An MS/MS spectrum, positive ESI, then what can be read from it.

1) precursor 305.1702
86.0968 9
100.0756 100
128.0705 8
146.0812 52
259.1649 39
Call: Likely formula C13H24N2O6 ([M+H]+, ion C13H25N2O6+). Confidence 0.83. Retention time: 1.0 min.

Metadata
Sample origin: Mus musculus
Instrument: Q Exactive
Preparation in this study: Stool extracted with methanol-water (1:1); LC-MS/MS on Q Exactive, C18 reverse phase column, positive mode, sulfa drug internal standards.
Sleep: ad libitum
Time: pre sleep deprivation
Extract: methanol-water (1:1)
Method: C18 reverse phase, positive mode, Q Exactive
Latitude and longitude as deposited: 42.06 N, 87.67 W
Material: stool
Treatment: MV
Strain: C57BL/6N
Dataset: ONR Primary - Stool
